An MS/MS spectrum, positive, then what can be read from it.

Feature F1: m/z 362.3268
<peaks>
x=55.0548 y=7 (C4H7+)
x=57.0704 y=10 (C4H9+)
x=60.0449 y=100 (C2H6NO+)
x=67.0546 y=7 (C5H7+)
x=69.0703 y=15 (C5H9+)
x=72.0447 y=7 (C3H6NO+)
x=81.0701 y=11 (C6H9+)
x=83.0857 y=17 (C6H11+)
x=90.0551 y=16 (C3H8NO2+)
x=95.0857 y=15 (C7H11+)
x=97.1014 y=20 (C7H13+)
x=109.1015 y=8 (C8H13+)
x=111.1171 y=10 (C8H15+)
x=126.0225 y=21
x=326.3058 y=14 (C20H40NO2+)
x=344.3163 y=43 (C20H42NO3+)
x=345.3196 y=10
x=362.3269 y=67 (C20H44NO4+ precursor)
</peaks>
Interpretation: Ion C20H44NO4+, likely [M+H]+ of C20H43NO4; structure open. It comes off at 5.0 min.

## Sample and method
Source: Mus musculus
MS platform: Q Exactive
Material: feces
Project: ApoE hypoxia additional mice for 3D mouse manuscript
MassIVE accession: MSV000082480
